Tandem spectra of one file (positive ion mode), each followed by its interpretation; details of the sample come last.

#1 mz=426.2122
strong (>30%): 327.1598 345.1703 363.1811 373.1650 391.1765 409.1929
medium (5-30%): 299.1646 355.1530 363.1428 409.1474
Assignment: Likely formula C21H28O8 ([M+NH4]+, ion C21H32NO8+). Confidence 0.96. RT = 369 s.
Peak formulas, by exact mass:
299.1646 C19H23O3+
327.1598 C20H23O4+
345.1703 C20H25O5+
363.1811 C20H27O6+
373.1650 C21H25O6+
391.1765 C21H27O7+

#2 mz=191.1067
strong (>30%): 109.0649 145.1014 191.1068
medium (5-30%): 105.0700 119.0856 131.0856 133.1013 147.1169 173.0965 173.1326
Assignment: Ion formula C12H15O2+; adduct and structure open. Confidence 1.00. RT = 370 s.
Peak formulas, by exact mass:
105.0700 C8H9+
109.0649 C7H9O+
119.0856 C9H11+
131.0856 C10H11+
133.1013 C10H13+
145.1014 C11H13+
147.1169 C11H15+
173.0965 C12H13O+
191.1068 C12H15O2+ (precursor)

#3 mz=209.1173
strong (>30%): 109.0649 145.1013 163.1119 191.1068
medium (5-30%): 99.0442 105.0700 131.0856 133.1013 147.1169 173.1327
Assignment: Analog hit: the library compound | CC(C(=O)O)=C1CCC2(C)CCC(=O)C(C)C2C1=O | [M+H]+ | delta -56.0262 | -C3H4O. Ion C12H17O3+, neutral C12H16O3. The formula is firmer than the structure. RT = 370 s.
Peak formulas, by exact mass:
105.0700 C8H9+
109.0649 C7H9O+
131.0856 C10H11+
133.1013 C10H13+
145.1013 C11H13+
147.1169 C11H15+
163.1119 C11H15O+
191.1068 C12H15O2+

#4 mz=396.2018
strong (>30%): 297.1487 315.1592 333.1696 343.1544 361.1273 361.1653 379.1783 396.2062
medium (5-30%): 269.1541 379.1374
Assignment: Likely formula C20H26O7 ([M+NH4]+, ion C20H30NO7+). Confidence 0.97. RT = 371 s.
Peak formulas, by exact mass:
269.1541 C18H21O2+
297.1487 C19H21O3+
315.1592 C19H23O4+
333.1696 C19H25O5+
343.1544 C20H23O5+
361.1653 C20H25O6+
396.2062 C20H30NO7+ (precursor)

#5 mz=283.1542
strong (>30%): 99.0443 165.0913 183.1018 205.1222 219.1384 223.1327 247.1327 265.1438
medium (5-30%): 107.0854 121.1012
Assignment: Ion formula C15H23O5+; adduct and structure open. Confidence 1.00. RT = 372 s.
Peak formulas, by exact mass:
99.0443 C5H7O2+
107.0854 C8H11+
121.1012 C9H13+
165.0913 C10H13O2+
183.1018 C10H15O3+
205.1222 C13H17O2+
219.1384 C14H19O2+
223.1327 C13H19O3+
247.1327 C15H19O3+
265.1438 C15H21O4+

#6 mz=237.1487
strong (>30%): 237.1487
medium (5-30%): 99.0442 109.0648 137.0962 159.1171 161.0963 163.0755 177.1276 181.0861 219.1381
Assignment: Ion formula C14H21O3+; adduct and structure open. Confidence 1.00. RT = 374 s.
Peak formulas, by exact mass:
99.0442 C5H7O2+
109.0648 C7H9O+
137.0962 C9H13O+
159.1171 C12H15+
161.0963 C11H13O+
163.0755 C10H11O2+
177.1276 C12H17O+
181.0861 C10H13O3+
219.1381 C14H19O2+
237.1487 C14H21O3+ (precursor)

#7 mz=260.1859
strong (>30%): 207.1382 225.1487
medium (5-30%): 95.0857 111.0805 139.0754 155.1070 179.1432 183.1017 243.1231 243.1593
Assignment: Ion formula C13H26NO4+; adduct and structure open. Confidence 1.00. RT = 374 s.
Peak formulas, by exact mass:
95.0857 C7H11+
111.0805 C7H11O+
139.0754 C8H11O2+
155.1070 C9H15O2+
179.1432 C12H19O+
183.1017 C10H15O3+
207.1382 C13H19O2+
225.1487 C13H21O3+
243.1593 C13H23O4+

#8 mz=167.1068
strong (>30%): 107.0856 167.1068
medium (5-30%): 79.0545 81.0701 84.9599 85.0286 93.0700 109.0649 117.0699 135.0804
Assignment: Ion formula C10H15O2+; adduct and structure open. Confidence 1.00. RT = 376 s.
Peak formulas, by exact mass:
79.0545 C6H7+
81.0701 C6H9+
85.0286 C4H5O2+
93.0700 C7H9+
107.0856 C8H11+
109.0649 C7H9O+
117.0699 C9H9+
135.0804 C9H11O+
167.1068 C10H15O2+ (precursor)

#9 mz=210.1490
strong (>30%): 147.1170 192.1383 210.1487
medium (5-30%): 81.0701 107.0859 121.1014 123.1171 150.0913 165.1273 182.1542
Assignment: Ion formula C12H20NO2+; adduct and structure open. Confidence 1.00. RT = 380 s.
Peak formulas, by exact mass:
81.0701 C6H9+
107.0859 C8H11+
121.1014 C9H13+
123.1171 C9H15+
147.1170 C11H15+
150.0913 C9H12NO+
165.1273 C11H17O+
182.1542 C11H20NO+
192.1383 C12H18NO+
210.1487 C12H20NO2+ (precursor)

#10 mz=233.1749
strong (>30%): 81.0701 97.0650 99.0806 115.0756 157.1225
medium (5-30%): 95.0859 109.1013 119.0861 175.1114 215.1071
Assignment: Ion formula C12H25O4+; adduct and structure open. Confidence 0.99. RT = 383 s.
Peak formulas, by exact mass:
81.0701 C6H9+
95.0859 C7H11+
97.0650 C6H9O+
99.0806 C6H11O+
109.1013 C8H13+
115.0756 C6H11O2+
119.0861 C9H11+
157.1225 C9H17O2+

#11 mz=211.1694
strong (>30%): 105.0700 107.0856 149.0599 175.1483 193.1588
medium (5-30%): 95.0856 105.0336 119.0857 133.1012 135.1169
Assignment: Likely formula C13H22O2 ([M+H]+, ion C13H23O2+). Confidence 0.92. RT = 384 s.
Peak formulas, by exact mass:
95.0856 C7H11+
105.0700 C8H9+
107.0856 C8H11+
133.1012 C10H13+
135.1169 C10H15+
175.1483 C13H19+
193.1588 C13H21O+

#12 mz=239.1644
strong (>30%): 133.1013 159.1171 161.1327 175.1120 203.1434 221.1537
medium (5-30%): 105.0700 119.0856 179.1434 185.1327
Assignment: Likely formula C14H22O3 ([M+H]+, ion C14H23O3+). Confidence 0.73. RT = 385 s.
Peak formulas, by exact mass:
105.0700 C8H9+
119.0856 C9H11+
133.1013 C10H13+
159.1171 C12H15+
161.1327 C12H17+
175.1120 C12H15O+
179.1434 C12H19O+
185.1327 C14H17+
203.1434 C14H19O+
221.1537 C14H21O2+

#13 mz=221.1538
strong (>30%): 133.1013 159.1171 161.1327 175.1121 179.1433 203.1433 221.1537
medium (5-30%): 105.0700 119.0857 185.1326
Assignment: Ion formula C14H21O2+; adduct and structure open. Confidence 0.99. RT = 385 s.
Peak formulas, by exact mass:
105.0700 C8H9+
119.0857 C9H11+
133.1013 C10H13+
159.1171 C12H15+
161.1327 C12H17+
175.1121 C12H15O+
179.1433 C12H19O+
185.1326 C14H17+
203.1433 C14H19O+
221.1537 C14H21O2+ (precursor)

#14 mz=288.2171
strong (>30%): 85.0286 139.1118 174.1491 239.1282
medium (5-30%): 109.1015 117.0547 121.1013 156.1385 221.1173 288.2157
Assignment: Ion formula C15H30NO4+; adduct and structure open. Confidence 0.99. RT = 385 s.
Peak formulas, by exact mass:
85.0286 C4H5O2+
109.1015 C8H13+
117.0547 C5H9O3+
121.1013 C9H13+
139.1118 C9H15O+
156.1385 C9H18NO+
174.1491 C9H20NO2+
288.2157 C15H30NO4+ (precursor)

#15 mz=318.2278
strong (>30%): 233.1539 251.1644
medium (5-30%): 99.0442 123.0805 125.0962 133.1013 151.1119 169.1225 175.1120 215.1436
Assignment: Likely formula C16H28O5 ([M+NH4]+, ion C16H32NO5+). Confidence 0.91. RT = 386 s.
Peak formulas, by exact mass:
99.0442 C5H7O2+
123.0805 C8H11O+
125.0962 C8H13O+
133.1013 C10H13+
151.1119 C10H15O+
169.1225 C10H17O2+
215.1436 C15H19O+
233.1539 C15H21O2+
251.1644 C15H23O3+

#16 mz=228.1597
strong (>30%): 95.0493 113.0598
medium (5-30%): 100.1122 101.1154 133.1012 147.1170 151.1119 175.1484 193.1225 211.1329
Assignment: Ion formula C12H22NO3+; adduct and structure open. Confidence 1.00. RT = 388 s.
Peak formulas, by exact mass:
95.0493 C6H7O+
113.0598 C6H9O2+
133.1012 C10H13+
147.1170 C11H15+
151.1119 C10H15O+
193.1225 C12H17O2+
211.1329 C12H19O3+

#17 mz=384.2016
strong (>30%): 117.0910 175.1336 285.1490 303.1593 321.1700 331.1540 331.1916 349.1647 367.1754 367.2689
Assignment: Likely formula C19H26O7 ([M+NH4]+, ion C19H30NO7+). Confidence 0.96. RT = 389 s.
Peak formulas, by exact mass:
117.0910 C6H13O2+
175.1336 C9H19O3+
285.1490 C18H21O3+
303.1593 C18H23O4+
321.1700 C18H25O5+
331.1540 C19H23O5+
349.1647 C19H25O6+
367.1754 C19H27O7+

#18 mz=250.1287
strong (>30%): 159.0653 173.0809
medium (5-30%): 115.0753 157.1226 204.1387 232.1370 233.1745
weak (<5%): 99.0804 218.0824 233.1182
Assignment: Likely formula C10H16O6 ([M+NH4]+, ion C10H20NO6+). Confidence 0.98. RT = 389 s.
Possible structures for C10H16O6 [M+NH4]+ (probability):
1,3-diacetyloxypropan-2-yl propanoate, CCC(=O)OC(COC(C)=O)COC(C)=O (8%)
Glycerol 1-propanoate diacetate, CCC(=O)OCC(COC(C)=O)OC(C)=O (7%)
something else (85%)
Peak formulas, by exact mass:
99.0804 C6H11O+
115.0753 C6H11O2+
157.1226 C9H17O2+
159.0653 C7H11O4+
173.0809 C8H13O4+

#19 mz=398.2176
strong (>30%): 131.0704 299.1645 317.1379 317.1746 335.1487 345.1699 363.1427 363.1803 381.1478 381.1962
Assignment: Likely formula C20H28O7 ([M+NH4]+, ion C20H32NO7+). Confidence 0.97. RT = 390 s.
Peak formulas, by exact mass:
131.0704 C6H11O3+
299.1645 C19H23O3+
317.1379 C18H21O5+
317.1746 C19H25O4+
335.1487 C18H23O6+
345.1699 C20H25O5+
363.1803 C20H27O6+

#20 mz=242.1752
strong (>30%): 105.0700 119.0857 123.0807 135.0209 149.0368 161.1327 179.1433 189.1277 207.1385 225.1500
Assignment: Ion formula C13H24NO3+; adduct and structure open. Confidence 0.99. RT = 392 s.
Peak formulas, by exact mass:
105.0700 C8H9+
119.0857 C9H11+
123.0807 C8H11O+
161.1327 C12H17+
179.1433 C12H19O+
189.1277 C13H17O+
207.1385 C13H19O2+

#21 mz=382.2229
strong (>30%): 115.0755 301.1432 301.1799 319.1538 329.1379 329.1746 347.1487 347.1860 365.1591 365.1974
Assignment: Likely formula C20H28O6 ([M+NH4]+, ion C20H32NO6+). Confidence 0.96. RT = 396 s.
Peak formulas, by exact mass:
115.0755 C6H11O2+
301.1432 C18H21O4+
301.1799 C19H25O3+
319.1538 C18H23O5+
329.1746 C20H25O4+
347.1860 C20H27O5+
365.1974 C20H29O6+

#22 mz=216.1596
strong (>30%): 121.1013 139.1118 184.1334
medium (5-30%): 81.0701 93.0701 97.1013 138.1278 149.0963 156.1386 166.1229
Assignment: Likely formula C11H21NO3 ([M+H]+, ion C11H22NO3+). Confidence 1.00. RT = 398 s.
Peak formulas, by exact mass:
81.0701 C6H9+
93.0701 C7H9+
97.1013 C7H13+
121.1013 C9H13+
138.1278 C9H16N+
139.1118 C9H15O+
149.0963 C10H13O+
156.1386 C9H18NO+
166.1229 C10H16NO+
184.1334 C10H18NO2+

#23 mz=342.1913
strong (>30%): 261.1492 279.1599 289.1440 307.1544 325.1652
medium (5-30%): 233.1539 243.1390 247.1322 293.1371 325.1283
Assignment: Likely formula C17H24O6 ([M+NH4]+, ion C17H28NO6+). Confidence 0.97. RT = 399 s.
Peak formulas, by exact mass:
233.1539 C15H21O2+
243.1390 C16H19O2+
247.1322 C15H19O3+
261.1492 C16H21O3+
279.1599 C16H23O4+
289.1440 C17H21O4+
307.1544 C17H23O5+
325.1652 C17H25O6+

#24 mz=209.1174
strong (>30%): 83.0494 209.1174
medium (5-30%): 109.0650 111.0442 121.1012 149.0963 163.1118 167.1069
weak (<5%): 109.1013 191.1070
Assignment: Ion formula C12H17O3+; adduct and structure open. Confidence 0.99. RT = 400 s.
Peak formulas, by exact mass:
83.0494 C5H7O+
109.0650 C7H9O+
109.1013 C8H13+
111.0442 C6H7O2+
121.1012 C9H13+
149.0963 C10H13O+
163.1118 C11H15O+
167.1069 C10H15O2+
191.1070 C12H15O2+
209.1174 C12H17O3+ (precursor)

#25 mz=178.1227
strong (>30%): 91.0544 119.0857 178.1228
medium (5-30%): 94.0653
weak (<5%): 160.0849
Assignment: Likely formula C11H15NO ([M+H]+, ion C11H16NO+). Likely class: Benzene and substituted derivatives. Confidence 0.93. RT = 400 s.
Possible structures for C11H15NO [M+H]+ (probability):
CC(=O)NC(C)Cc1ccccc1 (29%)
something else (71%)
Peak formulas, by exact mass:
91.0544 C7H7+
94.0653 C6H8N+
119.0857 C9H11+
178.1228 C11H16NO+ (precursor)

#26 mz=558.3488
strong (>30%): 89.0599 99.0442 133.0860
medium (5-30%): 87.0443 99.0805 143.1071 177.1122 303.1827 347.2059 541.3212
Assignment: Likely formula C25H48O12 ([M+NH4]+, ion C25H52NO12+). Confidence 0.98. RT = 401 s.
Peak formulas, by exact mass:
87.0443 C4H7O2+
89.0599 C4H9O2+
99.0442 C5H7O2+
99.0805 C6H11O+
133.0860 C6H13O3+
143.1071 C8H15O2+
177.1122 C8H17O4+
541.3212 C25H49O12+

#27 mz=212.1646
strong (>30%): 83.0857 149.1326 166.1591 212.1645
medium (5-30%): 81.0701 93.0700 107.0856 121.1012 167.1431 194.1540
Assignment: Ion formula C12H22NO2+; adduct and structure open. Confidence 1.00. RT = 402 s.
Peak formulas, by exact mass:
81.0701 C6H9+
83.0857 C6H11+
93.0700 C7H9+
107.0856 C8H11+
121.1012 C9H13+
149.1326 C11H17+
166.1591 C11H20N+
167.1431 C11H19O+
194.1540 C12H20NO+
212.1645 C12H22NO2+ (precursor)

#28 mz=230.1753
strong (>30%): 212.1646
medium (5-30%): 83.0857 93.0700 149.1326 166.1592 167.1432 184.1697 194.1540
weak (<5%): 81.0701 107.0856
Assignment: Likely formula C12H23NO3 ([M+H]+, ion C12H24NO3+). Confidence 0.98. RT = 402 s.
Possible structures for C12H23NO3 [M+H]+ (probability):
12-amino-12-oxododecanoic acid, NC(=O)CCCCCCCCCCC(=O)O (in silico) (21%)
something else (79%)
Peak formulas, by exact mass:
81.0701 C6H9+
83.0857 C6H11+
93.0700 C7H9+
107.0856 C8H11+
149.1326 C11H17+
166.1592 C11H20N+
167.1432 C11H19O+
184.1697 C11H22NO+
194.1540 C12H20NO+
212.1646 C12H22NO2+

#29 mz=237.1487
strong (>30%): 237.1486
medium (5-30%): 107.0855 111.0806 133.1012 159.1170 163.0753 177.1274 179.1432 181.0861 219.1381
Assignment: Likely formula C14H20O3 ([M+H]+, ion C14H21O3+). Confidence 0.88. RT = 403 s.
Peak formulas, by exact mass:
107.0855 C8H11+
111.0806 C7H11O+
133.1012 C10H13+
159.1170 C12H15+
163.0753 C10H11O2+
177.1274 C12H17O+
179.1432 C12H19O+
181.0861 C10H13O3+
219.1381 C14H19O2+
237.1486 C14H21O3+ (precursor)

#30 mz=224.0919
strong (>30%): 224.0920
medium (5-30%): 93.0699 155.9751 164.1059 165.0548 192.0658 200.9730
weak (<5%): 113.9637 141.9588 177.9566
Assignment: Ion formula C11H14NO4+; adduct and structure open. Confidence 0.97. RT = 404 s.
Peak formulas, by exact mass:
93.0699 C7H9+
165.0548 C9H9O3+
192.0658 C10H10NO3+
224.0920 C11H14NO4+ (precursor)

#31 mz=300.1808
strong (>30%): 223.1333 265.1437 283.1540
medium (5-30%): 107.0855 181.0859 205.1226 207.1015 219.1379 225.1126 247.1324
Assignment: Likely formula C15H22O5 ([M+NH4]+, ion C15H26NO5+). Confidence 0.98. RT = 404 s.
Peak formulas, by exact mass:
107.0855 C8H11+
181.0859 C10H13O3+
205.1226 C13H17O2+
207.1015 C12H15O3+
219.1379 C14H19O2+
223.1333 C13H19O3+
225.1126 C12H17O4+
247.1324 C15H19O3+
265.1437 C15H21O4+
283.1540 C15H23O5+

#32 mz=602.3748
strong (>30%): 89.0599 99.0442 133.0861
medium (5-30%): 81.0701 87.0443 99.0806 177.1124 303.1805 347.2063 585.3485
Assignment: Likely formula C27H52O13 ([M+NH4]+, ion C27H56NO13+). Confidence 1.00. RT = 406 s.
Peak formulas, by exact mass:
81.0701 C6H9+
87.0443 C4H7O2+
89.0599 C4H9O2+
99.0442 C5H7O2+
99.0806 C6H11O+
133.0861 C6H13O3+
177.1124 C8H17O4+
303.1805 C15H27O6+
585.3485 C27H53O13+

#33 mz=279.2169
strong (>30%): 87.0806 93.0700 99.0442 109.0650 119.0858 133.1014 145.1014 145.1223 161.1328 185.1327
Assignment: Likely formula C14H30O5 ([M+H]+, ion C14H31O5+). Confidence 0.92. RT = 407 s.
Possible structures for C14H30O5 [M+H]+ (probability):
CCOCC(C)OCC(C)OCC(C)OCC(C)O (12%)
2-[2-[2-(2-ethoxypropoxy)propoxy]propoxy]propan-1-ol, CCOC(C)COC(C)COC(C)COC(C)CO (10%)
something else (78%)
Peak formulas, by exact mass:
87.0806 C5H11O+
93.0700 C7H9+
99.0442 C5H7O2+
109.0650 C7H9O+
119.0858 C9H11+
133.1014 C10H13+
145.1014 C11H13+
145.1223 C8H17O2+
161.1328 C12H17+

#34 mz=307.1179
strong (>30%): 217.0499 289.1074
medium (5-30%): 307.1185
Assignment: Likely formula C16H18O6 ([M+H]+, ion C16H19O6+). Confidence 0.94. RT = 407 s.
Peak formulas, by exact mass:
217.0499 C12H9O4+
289.1074 C16H17O5+
307.1185 C16H19O6+ (precursor)

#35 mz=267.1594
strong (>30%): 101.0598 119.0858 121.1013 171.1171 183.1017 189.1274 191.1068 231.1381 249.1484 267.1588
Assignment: Ion formula C15H23O4+; adduct and structure open. Confidence 1.00. RT = 408 s.
Peak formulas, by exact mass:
101.0598 C5H9O2+
119.0858 C9H11+
121.1013 C9H13+
171.1171 C13H15+
183.1017 C10H15O3+
189.1274 C13H17O+
191.1068 C12H15O2+
231.1381 C15H19O2+
249.1484 C15H21O3+
267.1588 C15H23O4+ (precursor)

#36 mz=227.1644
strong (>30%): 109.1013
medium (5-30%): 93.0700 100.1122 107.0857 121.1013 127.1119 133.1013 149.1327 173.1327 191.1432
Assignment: Ion formula C13H23O3+; adduct and structure open. Confidence 1.00. RT = 410 s.
Peak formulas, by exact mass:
93.0700 C7H9+
107.0857 C8H11+
109.1013 C8H13+
121.1013 C9H13+
127.1119 C8H15O+
133.1013 C10H13+
149.1327 C11H17+
173.1327 C13H17+
191.1432 C13H19O+

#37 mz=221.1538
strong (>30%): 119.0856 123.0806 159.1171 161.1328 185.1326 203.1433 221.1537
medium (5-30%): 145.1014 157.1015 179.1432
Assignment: Ion formula C14H21O2+; adduct and structure open. Confidence 0.99. RT = 410 s.
Peak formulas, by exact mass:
119.0856 C9H11+
123.0806 C8H11O+
145.1014 C11H13+
157.1015 C12H13+
159.1171 C12H15+
161.1328 C12H17+
179.1432 C12H19O+
185.1326 C14H17+
203.1433 C14H19O+
221.1537 C14H21O2+ (precursor)

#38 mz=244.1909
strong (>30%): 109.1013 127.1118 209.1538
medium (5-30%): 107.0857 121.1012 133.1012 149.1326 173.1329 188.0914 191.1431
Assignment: Ion formula C13H26NO3+; adduct and structure open. Confidence 1.00. RT = 411 s.
Peak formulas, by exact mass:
107.0857 C8H11+
109.1013 C8H13+
121.1012 C9H13+
127.1118 C8H15O+
133.1012 C10H13+
149.1326 C11H17+
173.1329 C13H17+
191.1431 C13H19O+
209.1538 C13H21O2+

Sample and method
Source given for the study: environmental samples
Acquired on: Q Exactive
Material: reef water dissolved organic matter
Setting: coral reef
Dataset: Moorea2021 Diel PearlJam Recharge
Repository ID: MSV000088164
